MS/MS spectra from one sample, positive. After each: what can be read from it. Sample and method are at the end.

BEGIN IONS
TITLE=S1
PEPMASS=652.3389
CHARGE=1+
45.0338 3
87.0444 2
89.0600 13 C4H9O2+
133.0855 23 C6H13O3+
147.0778 2
175.0931 2
177.1104 11
221.1399 3
265.1599 2
285.0562 1
371.2220 1
402.2046 1
415.2447 1
433.2007 2
452.2148 1
459.2788 100 C20H43O11+ loss of C6H11NO6
460.2822 5
464.2114 1
519.4639 1
547.1653 2
550.2995 1
652.3357 26 C26H54NO17+ (precursor)
END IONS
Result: Ion C26H54NO17+, likely [M+NH4]+ of C26H50O17; structure open. (p = 0.93).
Ranked candidates for C26H50O17 [M+NH4]+: O=C(O)C1OC(OCCOCCOCCOCCOCCOCCOCCOCCOCCOCCO)C(O)C(O)C1O (in silico): 0.18 | none of these: 0.82

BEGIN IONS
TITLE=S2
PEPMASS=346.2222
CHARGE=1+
45.0565 3
57.0323 1
60.0810 29 C3H10N+
69.0704 1
70.0642 1
81.0701 9 C6H9+
85.0283 53 C4H5O2+
86.0317 2
86.0946 2
93.0677 1
107.0859 2
111.1155 2
120.0133 2
121.1009 6 C9H13+
132.9840 2
139.1114 21 C9H15O+
144.1016 5 C7H14NO2+
149.0960 2
151.0745 2
153.9983 2
154.0173 1
157.1214 2
167.1062 7 C10H15O2+ loss of C7H17NO4
185.1172 92 C10H17O3+ loss of C7H15NO3
186.1183 2
212.0256 3
223.1316 2
228.9845 2
236.0445 1
241.1397 6
242.1393 1
250.9949 2
269.1363 30
288.9398 2
305.2128 2
346.2213 100 C17H32NO6+ (precursor)
END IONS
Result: Fragments are those of a acylcarnitine. Mass fits CAR 10:1;O2, C17H31NO6, as [M+H]+.

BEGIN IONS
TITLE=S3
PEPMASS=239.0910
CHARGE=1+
43.0184 3
45.0339 1
51.0231 1
53.0398 2
55.0180 7 C3H3O+ loss of C9H12O4
55.0546 3
69.0330 2
71.0856 3
77.0382 2
79.0547 3
85.0280 1
91.0544 11 C7H7+ loss of C5H8O5
93.0699 7 C7H9+ loss of C5H6O5
105.0691 5 C8H9+ loss of C4H6O5
107.0846 2
119.0490 3
119.0842 3
121.0643 2
121.0989 1
129.0695 1
131.0854 2
133.0643 3
145.0990 1
147.0801 7 C10H11O+ loss of C2H4O4
149.0959 3
151.0362 2
161.0601 2
165.0542 12 C9H9O3+ loss of C3H6O2
165.1274 2
175.0756 8 C11H11O2+ loss of CH2O2 + H2O
177.0905 2
178.0600 2
179.0692 86 C10H11O3+ loss of C2H4O2
193.0852 100 C11H13O3+ loss of CH2O2
203.0696 2
221.0805 3
END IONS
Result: Ion C12H15O5+, likely [M+H]+ of C12H14O5; structure open. (p = 0.80).
Ranked candidates for C12H14O5 [M+H]+: 3-carboxy-4-methyl-5-propylene-2-furanpropanoic acid, CC=Cc1oc(CCC(=O)O)c(C(=O)O)c1C: 0.40 | 3,4-dimethyl-5-carboxyethyl-2-furanacrylic acid, Cc1c(C=CC(=O)O)oc(CCC(=O)O)c1C: 0.05 | none of these: 0.55

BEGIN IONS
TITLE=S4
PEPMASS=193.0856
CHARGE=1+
41.0396 21
43.0182 44 C2H3O+ loss of C9H10O2
55.0181 98 C3H3O+ loss of C8H10O2
55.0550 17 C4H7+ loss of C7H6O3
69.0333 38 C4H5O+ loss of C7H8O2
69.0704 5 C5H9+ loss of C6H4O3
77.0385 10 C6H5+ loss of C5H8O3
79.0538 41 C6H7+ loss of C5H6O3
91.0537 100 C7H7+ loss of C4H6O3
93.0690 38 C7H9+ loss of C4H4O3
105.0702 16 C8H9+ loss of C3H4O3
107.0504 11
107.0837 14
109.0652 5 C7H9O+ loss of C4H4O2
116.0585 6
117.0675 9
119.0839 26
120.9949 5
121.0640 26 C8H9O+ loss of C3H4O2
123.0816 8
129.0699 12 C10H9+ loss of CH2O2 + H2O
133.0638 10 C9H9O+ loss of C2H4O2
134.0736 7
135.0444 12 C8H7O2+ loss of C3H6O
137.0647 7
147.0435 46 C9H7O2+ loss of C2H6O
147.0796 52 C10H11O+ loss of CH2O2
148.0885 14 C10H12O+•
149.0543 6
149.0956 7 C10H13O+ loss of CO2
151.0387 19 C8H7O3+ loss of C3H6
165.0535 74 C9H9O3+ loss of C2H4
165.0883 6
175.0736 25
178.0618 28 C10H10O3+•
193.0842 47 C11H13O3+ (precursor)
END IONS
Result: Composition C11H13O3+; not identified further. (p = 0.99).

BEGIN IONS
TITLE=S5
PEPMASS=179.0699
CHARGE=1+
41.0392 10 C3H5+ loss of C7H6O3
43.0177 20 C2H3O+ loss of C8H8O2
43.0546 5 C3H7+ loss of C7H4O3
53.0395 4
55.0179 21 C3H3O+ loss of C7H8O2
55.0542 4 C4H7+ loss of C6H4O3
62.9804 2
65.0389 5 C5H5+ loss of C5H6O3
67.0179 4 C4H3O+ loss of C6H8O2
67.0538 3
69.0333 28 C4H5O+ loss of C6H6O2
70.0380 3
71.0470 2
77.0385 31 C6H5+ loss of C4H6O3
79.0540 100 C6H7+ loss of C4H4O3
81.0339 5 C5H5O+ loss of C5H6O2
81.0695 7 C6H9+ loss of C4H2O3
91.0543 84 C7H7+ loss of C3H4O3
92.0587 2
93.0698 17 C7H9+ loss of C3H2O3
95.0846 2
103.0543 32 C8H7+ loss of C2H4O3
105.0698 78 C8H9+ loss of C2H2O3
107.0480 3
115.0533 8 C9H7+ loss of CH2O2 + H2O
118.0417 4
119.0490 39 C8H7O+ loss of C2H4O2
123.0793 2
133.0645 48 C9H9O+ loss of CH2O2
134.0687 2
137.0973 2
143.0468 2
146.9836 3
151.0758 5 C9H11O2+ loss of CO
161.0582 20
179.0708 14 C10H11O3+ (precursor)
END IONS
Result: Composition C10H11O3+; not identified further. (p = 1.00).

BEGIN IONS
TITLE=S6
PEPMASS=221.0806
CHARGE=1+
41.0382 7 C3H5+ loss of C9H8O4
43.0182 12 C2H3O+ loss of C10H10O3
55.0185 31 C3H3O+ loss of C9H10O3
69.0333 6 C4H5O+ loss of C8H8O3
77.0381 15 C6H5+ loss of C6H8O4
79.0550 13 C6H7+ loss of C6H6O4
81.0690 5 C6H9+ loss of C6H4O4
82.9570 5
91.0542 46 C7H7+ loss of C5H6O4
93.0688 15 C7H9+ loss of C5H4O4
101.0216 5
105.0696 29 C8H9+ loss of C4H4O4
107.0847 8 C8H11+ loss of C4H2O4
111.0451 4
117.0684 4
119.0488 21 C8H7O+ loss of C4H6O3
119.0850 18 C9H11+ loss of C3H2O4
121.0620 4
123.0801 9 C8H11O+ loss of C4H2O3
133.0637 33 C9H9O+ loss of C3H4O3
139.0738 5
143.0473 4
147.0431 11 C9H7O2+ loss of C3H6O2
147.0786 16
149.0954 5 C10H13O+ loss of C2O3
151.0380 7 C8H7O3+ loss of C4H6O
151.0736 4
161.0598 14 C10H9O2+ loss of C2H4O2
165.0520 19
175.0407 5
175.0749 10 C11H11O2+ loss of CH2O2
177.0862 5
179.0695 100 C10H11O3+ loss of C2H2O
193.0859 30 C11H13O3+ loss of CO
203.0700 6 C12H11O3+ loss of H2O
221.0774 7
END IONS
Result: Composition C12H13O4+; not identified further. (p = 0.99).

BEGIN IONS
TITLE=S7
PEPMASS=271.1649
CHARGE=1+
43.0174 5 C2H3O+
43.0539 2
55.0186 2
55.0546 25 C4H7+
57.0331 3
57.0694 2
59.0491 2
67.0542 3
68.0578 2
81.0696 2
83.0605 19 C4H7N2+ loss of C9H16O4
83.0849 6 C6H11+ loss of C7H12N2O4
84.0441 39 C4H6NO+ loss of C9H17NO3
85.0272 3
86.0602 2
95.0856 4
95.9496 2
97.1011 20 C7H13+ loss of C6H10N2O4
101.0705 13 C4H9N2O+ loss of C9H14O3
102.0535 5
107.0829 2
112.0881 4
122.1032 2
124.1103 3
125.0953 23 C8H13O+ loss of C5H10N2O3
128.0148 2
129.0658 16 C5H9N2O2+ loss of C8H14O2
130.0492 100 C5H8NO3+ loss of C8H15NO
142.1207 7
147.0751 19 C5H11N2O3+ loss of C8H12O
162.8768 3
166.8723 1
200.9994 2
205.0310 2
208.1298 2
254.1351 2
END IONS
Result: Ion C13H23N2O4+, likely [M+H]+ of C13H22N2O4; structure open. Likely class: Carboxylic acids and derivatives. (p = 0.91).

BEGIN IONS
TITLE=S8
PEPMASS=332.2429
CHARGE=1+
43.0183 2
57.0342 5 C3H5O+
58.0740 1
60.0813 32 C3H10N+
69.0702 4
83.0835 2
84.0867 2
84.9609 1
85.0284 100 C4H5O2+
86.0325 1
95.0842 2
97.0644 5 C6H9O+
109.1005 1
111.0804 2
121.0653 1
123.0793 1
125.1317 1
135.1151 5
153.1269 14 C10H17O+ loss of C7H17NO4
157.0472 1
160.0198 1
170.0591 1
187.1217 1
195.0679 1
203.0361 2
227.1799 1
255.1577 37 C14H23O4+ loss of C3H11NO
256.1584 3
260.1353 2
332.2422 76 C17H34NO5+ (precursor)
END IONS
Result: acylcarnitine; CAR 10:0;O; C17H33NO5; [M+H]+.

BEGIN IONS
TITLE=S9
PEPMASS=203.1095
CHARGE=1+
41.0385 5 C3H5+ loss of C7H14O2S
43.0182 9 C2H3O+ loss of C8H16OS
55.0178 9 C3H3O+ loss of C7H16OS
55.0544 100 C4H7+ loss of C6H12O2S
60.0427 4
61.0113 20 C2H5S+ loss of C8H14O2
68.0564 5
69.0339 10 C4H5O+ loss of C6H14OS
69.0704 13 C5H9+ loss of C5H10O2S
72.0432 3
72.9373 3
73.0287 7 C3H5O2+ loss of C7H14S
79.0533 9 C6H7+ loss of C4H12O2S
81.0346 3
81.0694 4
83.0484 7 C5H7O+ loss of C5H12OS
83.0856 24 C6H11+ loss of C4H8O2S
84.9593 2
91.0544 3
96.9544 5
97.1014 17 C7H13+ loss of C3H6O2S
107.0839 7
112.9655 7
113.0409 4
116.0725 3
125.0960 6 C8H13O+ loss of C2H6OS
128.8731 3
130.9900 4
134.9852 3
137.9581 7
143.1041 3
143.8578 4
147.0789 5
156.8853 4
159.9875 4
168.8580 4
END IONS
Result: Composition C10H19O2S+; not identified further. (p = 0.98).

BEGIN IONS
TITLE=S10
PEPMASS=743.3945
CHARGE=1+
70.0653 2
155.0814 2
187.1429 1
190.0806 1
215.1390 3
287.1340 100
288.1368 6
344.1802 11 C15H26N3O6+
400.2181 5
429.2704 3
457.2638 14
458.2689 1
529.2598 2
554.3168 1
611.3337 1
743.3914 45 C32H55N8O12+ (precursor)
END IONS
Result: Ion C32H55N8O12+, likely [M+H]+ of C32H54N8O12; structure open. Likely class: Carboxylic acids and derivatives. (p = 0.97).

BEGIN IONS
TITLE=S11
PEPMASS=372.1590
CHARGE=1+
67.0410 1
70.0650 17 C4H8N+
74.0607 2
84.0437 1
86.0963 4 C5H12N+
87.0553 3 C3H7N2O+
87.1000 2
88.0397 4
97.0259 1
98.0588 1
102.0550 2
127.0864 1
130.0521 1
133.0603 9
148.0490 8
148.0864 3 C8H10N3+
155.0793 2
173.0553 2
176.0812 71 C9H10N3O+ (*CCCn1nc2ccccn2c1=O)
177.0858 4
187.1426 15
197.1238 2
215.1377 11
216.1437 1
237.1115 2
243.1330 1
270.1107 2
287.1326 5
344.1802 5
345.1855 1
355.0929 1
372.1568 100 C19H23ClN5O+ (precursor)
END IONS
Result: C19H22ClN5O, seen as [M+H]+; assigned to Trazodone, O=c1n(CCCN2CCN(c3cccc(Cl)c3)CC2)nc2ccccn12. Likely class: Diazinanes. (p = 0.90).
Ranked candidates for C19H22ClN5O [M+H]+: Trazodone, O=c1n(CCCN2CCN(c3cccc(Cl)c3)CC2)nc2ccccn12: 0.90 | O=c1n(CCCN2CCN(c3ccc(Cl)cc3)CC2)nc2ccccn12: 0.03 | none of these: 0.07

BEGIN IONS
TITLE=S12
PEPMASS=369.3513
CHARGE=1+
55.0542 25 C4H7+
67.0552 15
69.0698 11 C5H9+
70.0725 13
71.0864 23
79.0549 14 C6H7+
85.1021 17
86.0329 12
93.0714 14
95.0859 58 C7H11+
97.1000 21 C7H13+
107.0852 13 C8H11+
109.1010 17 C8H13+
111.1158 22 C8H15+
121.1016 24 C9H13+
123.1161 11 C9H15+
135.1139 26
147.1165 100 C11H15+
161.1317 36 C12H17+
189.1629 28 C14H21+ loss of C13H24
193.1210 23
203.1759 14
204.8319 14
210.1442 13
215.1796 29 C16H23+ loss of C11H22
217.1954 19 C16H25+ loss of C11H20
219.2130 11
229.1959 21
237.1109 12
243.2063 14
246.8572 12
247.2398 12
259.2411 13 C19H31+ loss of C8H14
262.8784 11
287.2698 17
369.3500 66 C27H45+ (precursor)
END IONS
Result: Composition C27H45+; not identified further. (p = 0.99).
Ranked candidates: 9,10-seco-5,7,10(19)-cholestatriene, C=C1CCCCC1=CC=C1CCCC2(C)C1CCC2C(C)CCCC(C)C as [M+H]+: 0.15 | Cholesterol, CC(C)CCCC(C)C1CCC2C3CC=C4CC(O)CCC4(C)C3CCC12C as [M+H-H2O]+: 0.08 | CC(C)CCCC(C)C1=CCC2C3CCC4=CCCCC4(C)C3CCC12C as [M+H]+: 0.04 | C=C(CCCC(C)C)C1CCC2C3CC=C4CCCCC4(C)C3CCC12C as [M+H]+: 0.04 | none of these: 0.69

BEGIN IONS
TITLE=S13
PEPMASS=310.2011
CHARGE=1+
43.0539 2
58.0660 2
60.0812 20 C3H10N+
64.9779 2
79.0541 15 C6H7+
81.0687 2
85.0286 100 C4H5O2+
86.0314 3
93.0706 5 C7H9+
103.0381 3
105.0697 3
107.0490 6 C7H7O+
107.0842 17
113.0584 3
120.0789 2
121.1015 37 C9H13+ loss of C8H15NO4
126.0243 2
131.0837 3
133.0653 3
139.1101 6
144.1009 9 C7H14NO2+ loss of C10H14O2
146.0574 2
148.1112 2
149.0932 5
152.0711 2
167.1065 5 C10H15O2+ loss of C7H13NO2
177.0908 3
185.1334 2
188.0672 4
192.9506 2
213.1182 3
221.0562 2
248.8892 2
251.1264 11 C14H19O4+ loss of C3H9N
268.0430 2
310.1982 46 C17H28NO4+ (precursor)
END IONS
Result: Fragments are those of a acylcarnitine. Mass fits CAR 10:3, C17H27NO4, as [M+H]+.

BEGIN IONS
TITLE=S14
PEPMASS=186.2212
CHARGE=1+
41.0390 23 C3H5+ loss of C9H23N
45.0552 3
51.9406 3
55.9353 4
57.0701 38 C4H9+ loss of C8H19N
58.9607 5
70.9568 1
72.0812 11 C4H10N+ loss of C8H18
72.9366 5
73.0818 2
74.0582 1
74.0960 17 C4H12N+ loss of C8H16
81.0702 9
82.9601 2
83.0848 3 C6H11+ loss of C6H17N
86.0947 1
96.0126 3
112.9015 2
113.9372 2
113.9647 8
114.9945 1
129.0669 4
130.0679 4
130.0916 1
130.1592 69 C8H20N+ loss of C4H8
136.9882 2
140.1422 5
143.9299 2
145.0267 2
154.9769 6
157.0984 1
172.8742 2
186.2206 100 C12H28N+ (precursor)
END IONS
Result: Composition C12H28N+; not identified further. Likely class: Organonitrogen compounds. (p = 1.00).

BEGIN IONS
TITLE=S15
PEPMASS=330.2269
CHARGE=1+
56.0497 1
57.0322 1
58.0649 3
60.0811 10 C3H10N+
67.0545 1
71.0855 3
75.0257 1
81.0701 9 C6H9+
83.0493 1
85.0285 100 C4H5O2+
86.0909 1
109.1016 11 C8H13+
123.1166 12 C9H15+
127.1112 2
133.1026 3
141.1259 5
143.0702 1
144.1026 4
146.9314 1
151.1109 4
157.0486 12 C7H9O4+ loss of C10H23NO
166.0600 1
169.1225 2
185.1009 1
225.9628 2
253.1434 23 C14H21O4+ loss of C3H11NO
270.0801 1
271.1513 1
330.2270 34 C17H32NO5+ (precursor)
END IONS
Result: [M+H]+ of CAR 10:1;O, C17H31NO5 (rule-based lipid annotation).

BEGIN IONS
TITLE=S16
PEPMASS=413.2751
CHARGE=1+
57.0693 4
60.0452 4 C2H6NO+
69.0709 2
70.0649 4 C4H8N+
86.0955 4 C5H12N+
98.0595 3
112.0862 2
121.0378 3
124.0486 2
126.1270 12 C8H16N+
132.1010 2
143.1191 4
145.0980 3
154.1241 11
173.1325 3
183.1484 54 C10H19N2O+
184.1505 2
209.0759 2
211.1431 100 C11H19N2O2+
212.1479 5
265.0079 2
266.9361 3
268.0015 3
269.1238 4 C11H17N4O4+ loss of C9H20O
278.1776 2
296.2309 6
296.2708 2
300.1912 32 C14H26N3O4+ loss of C6H11NO
301.1915 3
302.9638 2
324.2275 30 C17H30N3O3+ loss of C3H7NO2
325.2326 4
328.2304 2
395.0861 2
395.2623 3
413.2736 40 C20H37N4O5+ (precursor)
END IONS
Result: Ion C20H37N4O5+, likely [M+H]+ of C20H36N4O5; structure open. Likely class: Polypeptides. (p = 0.96).
Ranked candidates for C20H36N4O5 [M+H]+: CCC(C)C(NC(=O)C1CCCN1C(=O)C(N)CC(C)C)C(=O)NC(C)C(=O)O (in silico): 0.04 | CCC(C)C(N)C(=O)N1CCCC1C(=O)NC(C(=O)NC(C)C(=O)O)C(C)CC (in silico): 0.04 | CC(C)CC(N)C(=O)N1CCCC1C(=O)NC(CC(C)C)C(=O)NC(C)C(=O)O (in silico): 0.04 | none of these: 0.88

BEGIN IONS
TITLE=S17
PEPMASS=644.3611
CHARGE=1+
72.0811 13 C4H10N+
86.0966 21 C5H12N+
130.0504 7 C5H8NO3+
143.1176 6 C7H15N2O+
147.0762 45 C5H11N2O3+
172.1071 9 C7H14N3O2+
215.1027 15
239.1751 5 C13H23N2O2+
240.1288 9 C6H18N5O5+
260.1609 13
261.1584 8 C15H21N2O2+
270.1759 5 C8H24N5O5+
284.1946 9
292.1021 5
298.1741 9
299.1656 6 C8H23N6O6+
300.1843 7
317.1817 67 C13H25N4O5+
328.1812 24
341.1876 6
353.2105 11 C23H29O3+
357.2073 12 C11H29N6O7+
367.9239 9
385.2045 51
386.2103 13
404.2381 10
413.2274 7 C20H33N2O7+
430.2632 100
430.6865 6
470.2942 32
471.2997 6
478.1826 10
498.2910 94 C23H40N5O7+ loss of C5H10N2O3
499.2974 6 C20H43N4O10+ loss of C8H7N3
538.7538 5
644.3574 41 C28H50N7O10+ (precursor)
END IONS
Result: Ion C28H50N7O10+, likely [M+H]+ of C28H49N7O10; structure open. (p = 0.95).

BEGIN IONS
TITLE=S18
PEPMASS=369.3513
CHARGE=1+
57.0703 18 C4H9+
69.0687 12 C5H9+
74.0591 15
81.0704 18 C6H9+
83.0852 13 C6H11+
84.0443 15
84.0812 28
85.1012 28 C6H13+
90.0549 21
93.0700 20 C7H9+
95.0845 51 C7H11+
97.1017 46 C7H13+
105.0700 14 C8H9+
107.0861 14 C8H11+
109.1006 61 C8H13+
123.1164 27 C9H15+
133.1014 16 C10H13+
135.1164 27 C10H15+
137.1347 18
147.1146 39
149.1298 16
161.1315 100 C12H17+
163.1460 21
166.0623 14
175.1471 21 C13H19+ loss of C14H26
177.1603 22
191.0316 12
203.1811 15
215.1814 13
217.1930 12
233.2249 24 C17H29+ loss of C10H16
257.2264 24 C19H29+ loss of C8H16
259.2400 20
287.2790 18
351.1779 15
369.3507 96 C27H45+ (precursor)
END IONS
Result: Formula only (level 4): ion C27H45+; adduct uncertain.

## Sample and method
Organism: Homo sapiens
Instrument: 6545 Q-TOF LC/MS
Dataset: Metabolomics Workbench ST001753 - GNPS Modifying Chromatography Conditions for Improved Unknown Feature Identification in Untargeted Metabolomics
